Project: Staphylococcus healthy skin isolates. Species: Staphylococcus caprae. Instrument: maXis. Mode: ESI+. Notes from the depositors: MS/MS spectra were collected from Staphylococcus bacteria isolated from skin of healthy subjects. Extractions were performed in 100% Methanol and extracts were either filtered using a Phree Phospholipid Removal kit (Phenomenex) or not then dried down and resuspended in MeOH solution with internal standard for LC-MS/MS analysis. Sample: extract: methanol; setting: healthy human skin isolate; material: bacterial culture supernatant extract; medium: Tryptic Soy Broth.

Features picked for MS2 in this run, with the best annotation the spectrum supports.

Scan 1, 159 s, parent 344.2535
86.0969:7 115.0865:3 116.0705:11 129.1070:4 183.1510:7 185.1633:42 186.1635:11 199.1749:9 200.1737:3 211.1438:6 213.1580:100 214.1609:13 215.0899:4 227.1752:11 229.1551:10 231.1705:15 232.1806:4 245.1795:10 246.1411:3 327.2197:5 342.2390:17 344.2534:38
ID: Ion C17H34N3O4+, likely [M+H]+ of C17H33N3O4; structure open.
Peaks: 344.2534 C17H34N3O4+ precursor; 231.1705 C11H23N2O3+ (C6H11NO lost); 229.1551 C11H21N2O3+ (C6H13NO lost); 227.1752 C12H23N2O2+ (C5H11NO2 lost); 213.1580 C11H21N2O2+ (C6H13NO2 lost); 211.1438 C11H19N2O2+ (C6H15NO2 lost); 185.1633 C10H21N2O+ (C7H13NO3 lost); 183.1510 C10H19N2O+ (C7H15NO3 lost); 116.0705 C5H10NO2+; 86.0969 C5H12N+

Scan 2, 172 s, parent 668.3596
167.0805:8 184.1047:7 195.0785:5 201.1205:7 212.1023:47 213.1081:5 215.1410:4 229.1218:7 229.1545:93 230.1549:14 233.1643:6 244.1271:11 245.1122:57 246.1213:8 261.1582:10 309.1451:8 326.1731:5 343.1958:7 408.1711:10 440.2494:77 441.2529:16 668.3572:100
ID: Ion C30H50N7O10+, likely [M+H]+ of C30H49N7O10; structure open. Likely class: Peptidomimetics.
Peaks: 233.1643 C14H21N2O+; 229.1545 C11H21N2O3+; 212.1023 C9H14N3O3+; 167.0805 C8H11N2O2+

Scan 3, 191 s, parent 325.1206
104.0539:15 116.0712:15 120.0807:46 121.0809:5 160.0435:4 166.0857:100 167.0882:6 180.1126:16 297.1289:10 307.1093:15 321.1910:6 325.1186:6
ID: Ion C15H21N2O4S+, likely [M+H]+ of C15H20N2O4S; structure open.
Peaks: 325.1186 C15H21N2O4S+ precursor; 307.1093 C15H19N2O3S+ (H2O lost); 297.1289 C14H21N2O3S+ (CO lost); 166.0857 C9H12NO2+ (C6H9NO2S lost); 160.0435 C6H10NO2S+ (C9H11NO2 lost); 121.0809 C4H13N2S+; 120.0807 C8H10N+; 116.0712 C5H10NO2+; 104.0539 C4H10NS+
Ranked candidates for C15H20N2O4S [M+H]+: N-formylmethionylphenylalanine, CSCCC(NC=O)C(=O)NC(Cc1ccccc1)C(=O)O 0.52; something else 0.48

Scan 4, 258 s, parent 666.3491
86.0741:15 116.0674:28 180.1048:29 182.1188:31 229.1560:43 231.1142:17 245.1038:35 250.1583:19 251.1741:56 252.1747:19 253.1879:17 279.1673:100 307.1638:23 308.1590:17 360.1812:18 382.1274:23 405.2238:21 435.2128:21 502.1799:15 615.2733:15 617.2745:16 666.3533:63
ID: Ion C37H42F2N9O+; neutral C37H41F2N9O, RDBE 21; structure open.
Peaks: 666.3533 C37H42F2N9O+ precursor; 360.1812 C21H22N5O+; 182.1188 C5H14F2N5+; 180.1048 C5H12F2N5+

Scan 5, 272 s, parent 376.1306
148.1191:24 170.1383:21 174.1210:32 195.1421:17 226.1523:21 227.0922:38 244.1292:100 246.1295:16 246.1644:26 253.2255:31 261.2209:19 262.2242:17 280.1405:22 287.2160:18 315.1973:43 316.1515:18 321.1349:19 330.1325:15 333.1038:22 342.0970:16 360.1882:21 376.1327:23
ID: Unassigned.

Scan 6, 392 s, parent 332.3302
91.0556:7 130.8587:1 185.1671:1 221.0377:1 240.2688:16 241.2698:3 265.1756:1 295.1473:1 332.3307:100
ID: [M]+ of C23H42N: Benzyl-dimethyl-tetradecylammonium, CCCCCCCCCCCCCC[N+](C)(C)Cc1ccccc1, or an isomer much like it. Likely class: Benzene and substituted derivatives.
Peaks: 332.3307 C23H42N+ precursor; 240.2688 C16H34N+ (C7H8 lost); 91.0556 C7H7+
Ranked candidates for C23H42N [M]+: Benzyl-dimethyl-tetradecylammonium, CCCCCCCCCCCCCC[N+](C)(C)Cc1ccccc1 0.96; something else 0.04

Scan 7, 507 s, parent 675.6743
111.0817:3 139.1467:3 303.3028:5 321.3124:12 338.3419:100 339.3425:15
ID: Ion formula C44H87N2O2+; adduct and structure open.
Peaks: 338.3419 C22H44NO+; 321.3124 C22H41O+
